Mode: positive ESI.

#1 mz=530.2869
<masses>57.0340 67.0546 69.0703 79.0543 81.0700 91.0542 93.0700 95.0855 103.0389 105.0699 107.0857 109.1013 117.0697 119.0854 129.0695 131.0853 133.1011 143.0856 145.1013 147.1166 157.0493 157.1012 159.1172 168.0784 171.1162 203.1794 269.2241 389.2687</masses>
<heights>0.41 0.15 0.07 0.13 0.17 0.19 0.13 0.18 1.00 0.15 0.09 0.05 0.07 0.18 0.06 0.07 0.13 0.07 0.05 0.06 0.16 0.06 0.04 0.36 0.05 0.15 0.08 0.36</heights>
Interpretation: Best ion formula, uncertain: C26H45NO8P+. Eluted at 375 s.
Peak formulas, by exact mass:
57.0340 = C3H5O+
67.0546 = C5H7+
69.0703 = C5H9+
79.0543 = C6H7+
81.0700 = C6H9+
91.0542 = C7H7+
93.0700 = C7H9+
95.0855 = C7H11+
103.0389 = C4H7O3+
105.0699 = C8H9+
107.0857 = C8H11+
109.1013 = C8H13+
117.0697 = C9H9+
119.0854 = C9H11+
129.0695 = C10H9+
131.0853 = C10H11+
133.1011 = C10H13+
143.0856 = C11H11+
145.1013 = C11H13+
147.1166 = C11H15+
157.0493 = C7H9O4+
157.1012 = C12H13+
159.1172 = C12H15+
168.0784 = C5H15NO3P+
171.1162 = C13H15+
203.1794 = C15H23+
389.2687 = C24H37O4+

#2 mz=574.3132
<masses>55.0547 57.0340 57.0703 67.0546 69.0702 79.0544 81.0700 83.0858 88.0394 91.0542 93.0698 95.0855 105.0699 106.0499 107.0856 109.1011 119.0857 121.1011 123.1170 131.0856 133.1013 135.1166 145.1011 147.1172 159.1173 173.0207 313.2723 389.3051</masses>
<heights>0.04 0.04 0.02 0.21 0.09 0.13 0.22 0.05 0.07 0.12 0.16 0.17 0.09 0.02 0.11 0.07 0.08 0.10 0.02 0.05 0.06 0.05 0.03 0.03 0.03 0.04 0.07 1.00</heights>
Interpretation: Ion formula C28H49NO9P+; adduct and structure open. (p = 0.99). Eluted at 378 s.
Peak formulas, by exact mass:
55.0547 = C4H7+
67.0546 = C5H7+
69.0702 = C5H9+
79.0544 = C6H7+
81.0700 = C6H9+
83.0858 = C6H11+
88.0394 = C3H6NO2+
91.0542 = C7H7+
93.0698 = C7H9+
95.0855 = C7H11+
105.0699 = C8H9+
107.0856 = C8H11+
109.1011 = C8H13+
119.0857 = C9H11+
121.1011 = C9H13+
131.0856 = C10H11+
133.1013 = C10H13+
135.1166 = C10H15+
389.3051 = C25H41O3+

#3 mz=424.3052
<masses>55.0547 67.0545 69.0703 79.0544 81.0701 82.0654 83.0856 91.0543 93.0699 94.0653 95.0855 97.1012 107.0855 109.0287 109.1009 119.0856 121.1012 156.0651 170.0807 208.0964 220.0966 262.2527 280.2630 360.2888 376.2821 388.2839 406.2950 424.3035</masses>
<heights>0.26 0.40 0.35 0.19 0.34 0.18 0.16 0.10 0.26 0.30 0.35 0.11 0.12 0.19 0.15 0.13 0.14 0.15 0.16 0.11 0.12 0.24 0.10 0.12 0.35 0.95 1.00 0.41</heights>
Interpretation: Ion formula C24H42NO5+; adduct and structure open. (p = 0.97). Eluted at 387 s.
Peak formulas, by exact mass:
55.0547 = C4H7+
67.0545 = C5H7+
69.0703 = C5H9+
79.0544 = C6H7+
81.0701 = C6H9+
82.0654 = C5H8N+
83.0856 = C6H11+
91.0543 = C7H7+
93.0699 = C7H9+
94.0653 = C6H8N+
95.0855 = C7H11+
97.1012 = C7H13+
107.0855 = C8H11+
109.0287 = C6H5O2+
109.1009 = C8H13+
119.0856 = C9H11+
121.1012 = C9H13+
156.0651 = C7H10NO3+
170.0807 = C8H12NO3+
208.0964 = C11H14NO3+
220.0966 = C12H14NO3+
262.2527 = C18H32N+
280.2630 = C18H34NO+
360.2888 = C23H38NO2+ (CH2O2 + H2O lost)
388.2839 = C24H38NO3+ (2 H2O lost)
406.2950 = C24H40NO4+ (H2O lost)
424.3035 = precursor

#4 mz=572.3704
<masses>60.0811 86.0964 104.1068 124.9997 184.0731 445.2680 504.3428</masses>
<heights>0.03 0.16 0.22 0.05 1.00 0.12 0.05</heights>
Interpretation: Fragments are those of a lysophosphatidylcholine. Mass fits LPC 22:4, C30H54NO7P, as [M+H]+. The chain is known only by its carbons and double bonds. Eluted at 388 s.
Peak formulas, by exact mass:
86.0964 = C5H12N+
104.1068 = C5H14NO+
124.9997 = C2H6O4P+
184.0731 = C5H15NO4P+

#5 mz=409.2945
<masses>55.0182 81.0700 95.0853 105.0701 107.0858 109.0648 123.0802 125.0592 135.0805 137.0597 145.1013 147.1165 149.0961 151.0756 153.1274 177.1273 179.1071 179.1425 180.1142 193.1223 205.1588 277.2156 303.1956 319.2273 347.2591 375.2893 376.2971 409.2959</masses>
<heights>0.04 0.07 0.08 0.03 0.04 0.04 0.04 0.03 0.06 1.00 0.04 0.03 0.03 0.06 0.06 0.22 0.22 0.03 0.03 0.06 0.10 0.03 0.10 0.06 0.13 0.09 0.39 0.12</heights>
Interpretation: C24H41O5+; most likely C24H40O5 as [M+H]+. No structure assigned. (p = 0.77). Eluted at 399 s.
Peak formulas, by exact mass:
55.0182 = C3H3O+
81.0700 = C6H9+
95.0853 = C7H11+
107.0858 = C8H11+
109.0648 = C7H9O+
123.0802 = C8H11O+
135.0805 = C9H11O+
137.0597 = C8H9O2+
151.0756 = C9H11O2+
153.1274 = C10H17O+
177.1273 = C12H17O+
179.1071 = C11H15O2+
193.1223 = C12H17O2+
205.1588 = C14H21O+
319.2273 = C20H31O3+ (C4H10O2 lost)
347.2591 = C22H35O3+ (C2H6O2 lost)
409.2959 = precursor

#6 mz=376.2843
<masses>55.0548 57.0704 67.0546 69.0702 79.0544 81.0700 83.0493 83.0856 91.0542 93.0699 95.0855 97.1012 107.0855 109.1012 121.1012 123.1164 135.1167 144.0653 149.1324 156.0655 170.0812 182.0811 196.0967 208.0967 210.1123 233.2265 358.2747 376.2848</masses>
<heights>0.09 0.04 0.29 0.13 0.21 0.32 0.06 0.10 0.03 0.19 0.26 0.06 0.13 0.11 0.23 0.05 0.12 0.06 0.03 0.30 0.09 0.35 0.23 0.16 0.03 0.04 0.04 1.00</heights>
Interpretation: Ion formula C23H38NO3+; adduct and structure open. (p = 0.97). Eluted at 402 s.
Peak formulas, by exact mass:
55.0548 = C4H7+
57.0704 = C4H9+
67.0546 = C5H7+
69.0702 = C5H9+
79.0544 = C6H7+
81.0700 = C6H9+
83.0493 = C5H7O+
83.0856 = C6H11+
91.0542 = C7H7+
93.0699 = C7H9+
95.0855 = C7H11+
97.1012 = C7H13+
107.0855 = C8H11+
109.1012 = C8H13+
121.1012 = C9H13+
123.1164 = C9H15+
135.1167 = C10H15+
144.0653 = C6H10NO3+
149.1324 = C11H17+
156.0655 = C7H10NO3+
170.0812 = C8H12NO3+
182.0811 = C9H12NO3+
196.0967 = C10H14NO3+
208.0967 = C11H14NO3+
210.1123 = C11H16NO3+
233.2265 = C17H29+
358.2747 = C23H36NO2+ (H2O lost)
376.2848 = precursor

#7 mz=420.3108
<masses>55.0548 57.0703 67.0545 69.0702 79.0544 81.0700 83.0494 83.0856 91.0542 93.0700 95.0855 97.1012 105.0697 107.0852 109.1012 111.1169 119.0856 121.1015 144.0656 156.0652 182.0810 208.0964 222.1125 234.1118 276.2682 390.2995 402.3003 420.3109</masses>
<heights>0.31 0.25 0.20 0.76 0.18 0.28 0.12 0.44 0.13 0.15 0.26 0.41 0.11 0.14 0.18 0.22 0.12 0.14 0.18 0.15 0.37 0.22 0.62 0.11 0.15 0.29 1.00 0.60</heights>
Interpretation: Ion formula C25H42NO4+; adduct and structure open. (p = 0.98). Eluted at 409 s.
Peak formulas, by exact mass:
55.0548 = C4H7+
57.0703 = C4H9+
67.0545 = C5H7+
69.0702 = C5H9+
79.0544 = C6H7+
81.0700 = C6H9+
83.0494 = C5H7O+
83.0856 = C6H11+
91.0542 = C7H7+
93.0700 = C7H9+
95.0855 = C7H11+
97.1012 = C7H13+
105.0697 = C8H9+
107.0852 = C8H11+
109.1012 = C8H13+
111.1169 = C8H15+
119.0856 = C9H11+
121.1015 = C9H13+
144.0656 = C6H10NO3+
156.0652 = C7H10NO3+
182.0810 = C9H12NO3+
208.0964 = C11H14NO3+
222.1125 = C12H16NO3+
234.1118 = C13H16NO3+
276.2682 = C19H34N+
390.2995 = C24H40NO3+ (CH2O lost)
402.3003 = C25H40NO3+ (H2O lost)
420.3109 = precursor

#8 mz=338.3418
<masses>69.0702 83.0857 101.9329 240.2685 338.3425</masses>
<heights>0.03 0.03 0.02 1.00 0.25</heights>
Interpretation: Ion formula C22H44NO+; adduct and structure open. (p = 0.97). Eluted at 410 s.
Ranked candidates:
C=C(C)CCCCCCCN(CCCCCC)CC1(CO)CCC1 as [M+H]+ 0.10
ethyl-dimethyl-(2-methyl-3-oxoheptadec-1-en-4-yl)azanium, C=C(C)C(=O)C(CCCCCCCCCCCCC)[N+](C)(C)CC as [M]+ 0.03
none of these 0.87
Peak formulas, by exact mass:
240.2685 = C16H34N+ (C6H10O lost)
338.3425 = precursor

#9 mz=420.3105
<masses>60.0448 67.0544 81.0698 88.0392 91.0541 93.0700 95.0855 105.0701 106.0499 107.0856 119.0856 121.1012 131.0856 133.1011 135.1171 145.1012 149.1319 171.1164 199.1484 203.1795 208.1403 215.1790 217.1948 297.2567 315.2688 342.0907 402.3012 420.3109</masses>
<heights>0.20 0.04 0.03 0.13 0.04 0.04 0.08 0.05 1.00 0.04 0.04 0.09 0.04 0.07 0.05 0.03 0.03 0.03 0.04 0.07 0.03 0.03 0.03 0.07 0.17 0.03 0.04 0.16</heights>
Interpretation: Tentative: FA 22:4 amide of serine (C25H41NO4, [M+H]+). Eluted at 437 s.
Peak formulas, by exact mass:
81.0698 = C6H9+
88.0392 = C3H6NO2+
91.0541 = C7H7+
93.0700 = C7H9+
95.0855 = C7H11+
105.0701 = C8H9+
106.0499 = C3H8NO3+
107.0856 = C8H11+
119.0856 = C9H11+
121.1012 = C9H13+
131.0856 = C10H11+
133.1011 = C10H13+
135.1171 = C10H15+
145.1012 = C11H13+
149.1319 = C11H17+
171.1164 = C13H15+
199.1484 = C15H19+
203.1795 = C15H23+
215.1790 = C16H23+
217.1948 = C16H25+
297.2567 = C22H33+
315.2688 = C22H35O+
420.3109 = precursor

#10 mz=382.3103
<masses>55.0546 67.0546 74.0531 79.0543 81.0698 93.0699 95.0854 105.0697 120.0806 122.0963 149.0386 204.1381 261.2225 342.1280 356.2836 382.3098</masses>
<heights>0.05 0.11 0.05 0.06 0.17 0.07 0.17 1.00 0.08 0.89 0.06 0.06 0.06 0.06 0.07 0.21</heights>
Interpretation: C26H40NO+; most likely C26H39NO as [M+H]+. No structure assigned. Likely class: Fatty Acyls. (p = 0.93). Eluted at 490 s.
Peak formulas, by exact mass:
55.0546 = C4H7+
67.0546 = C5H7+
79.0543 = C6H7+
81.0698 = C6H9+
93.0699 = C7H9+
95.0854 = C7H11+
105.0697 = C8H9+
120.0806 = C8H10N+
122.0963 = C8H12N+
204.1381 = C13H18NO+
382.3098 = precursor

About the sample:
Source given for the study: environmental samples
Instrument: Q Exactive
Study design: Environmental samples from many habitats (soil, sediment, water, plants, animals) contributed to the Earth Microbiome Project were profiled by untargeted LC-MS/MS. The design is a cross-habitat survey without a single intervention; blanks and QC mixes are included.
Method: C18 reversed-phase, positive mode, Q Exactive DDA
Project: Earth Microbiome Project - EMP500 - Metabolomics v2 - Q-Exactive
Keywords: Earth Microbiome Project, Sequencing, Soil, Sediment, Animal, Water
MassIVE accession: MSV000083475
